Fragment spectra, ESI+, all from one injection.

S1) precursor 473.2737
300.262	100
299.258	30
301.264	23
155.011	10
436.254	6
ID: No confident match or formula. Eluted at 7.3 min.

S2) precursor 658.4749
133.086	100	C6H13O3+
103.039	70	C4H7O3+
177.112	32	C8H17O4+
175.097	13	C8H15O4+
147.065	11	C6H11O4+
123.081	11	C8H11O+
137.096	9	C9H13O+
113.060	9	C6H9O2+
131.070	9	C6H11O3+
102.068	7
134.089	7
235.118	6	C10H19O6+
117.091	6	C6H13O2+
283.175	6	C12H27O7+
ID: C32H68NO12+; most likely C32H64O12 as [M+NH4]+. No structure assigned. Estimated probability 0.96. Eluted at 7.8 min.
Ranked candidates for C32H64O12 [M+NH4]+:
  CCCCCCCCCCCCOCCOCCOCCOCCOCCOCCOCCOCCOCCOCC(=O)O, p=0.16
  CCCCCCCCOCCOCCOCCOCCOCCOCCOCCOCCOCCOCC(=O)OC(C)(C)C, p=0.13
  CCCCCCCCCCCCOC(=O)COCCOCCOCCOCCOCCOCCOCCOCCOCCO (in silico), p=0.04
  something else, p=0.67

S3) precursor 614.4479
103.039	100	C4H7O3+
133.086	100	C6H13O3+
177.112	25	C8H17O4+
131.070	18	C6H11O3+
147.065	14	C6H11O4+
175.097	12	C8H15O4+
123.042	11
207.123	9	C9H19O5+
123.081	8	C8H11O+
429.235	8	C18H37O11+
102.068	7
191.092	7	C8H15O5+
235.118	6	C10H19O6+
163.097	6	C7H15O4+
ID: C30H64NO11+; most likely C30H60O11 as [M+NH4]+. No structure assigned. Estimated probability 0.98. Eluted at 7.8 min.
Ranked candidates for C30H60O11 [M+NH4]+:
  CCCCCCCCCCCCOCCOCCOCCOCCOCCOCCOCCOCCOCC(=O)O, p=0.23
  CCCCCCCCOCCOCCOCCOCCOCCOCCOCCOCCOCC(=O)OC(C)(C)C, p=0.19
  something else, p=0.58

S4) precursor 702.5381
133.086	100	C6H13O3+
177.112	26	C8H17O4+
561.488	13
131.070	6	C6H11O3+
134.089	5
562.492	4
103.039	4
221.139	3
175.097	3
503.310	3
ID: C35H76NO12+; most likely C35H72O12 as [M+NH4]+. No structure assigned. Estimated probability 0.94. Eluted at 8.0 min.
Ranked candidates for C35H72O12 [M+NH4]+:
  CCCCCCCCCCCCCOCCOCCOCCOCCOCCOCCOCCOCCOCCOCCOCCO, p=0.26
  CC(C)CCCCCCCCCCOCCOCCOCCOCCOCCOCCOCCOCCOCCOCCOCCO, p=0.11
  something else, p=0.63

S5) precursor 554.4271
103.039	100	C4H7O3+
133.086	72	C6H13O3+
341.181	22	C14H29O9+
147.065	20	C6H11O4+
131.070	19	C6H11O3+
177.112	18	C8H17O4+
207.123	17	C9H19O5+
123.042	16
175.097	16	C8H15O4+
235.118	13	C10H19O6+
295.176	9	C13H27O7+
191.091	8	C8H15O5+
123.081	7	C8H11O+
237.110	7
ID: C28H60NO9+; most likely C28H56O9 as [M+NH4]+. No structure assigned. Estimated probability 0.96. Eluted at 8.2 min.

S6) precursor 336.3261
319.300	100	C22H39O+ loss of NH3
109.101	48	C8H13+
295.116	40
301.289	38	C22H37+ loss of H2O + NH3
336.327	31	precursor
123.117	30	C9H15+
121.101	28	C9H13+
135.117	24	C10H15+
123.081	20	C8H11O+
161.133	18	C12H17+
320.304	17
149.133	17	C11H17+
133.101	16	C10H13+
137.133	15	C10H17+
ID: Composition C22H42NO+; not identified further. Estimated probability 0.97. Eluted at 8.6 min.

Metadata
Species: Bacillus sp. OK838
MS platform: Q Exactive
Sample metadata: medium: R2A; material: culture supernatant; extract: methanol-water (1:1); strain: Bacillus sp. OK838; method: C18 reverse phase, positive mode, Q Exactive
Project: Populus trees 153 microbial isolates
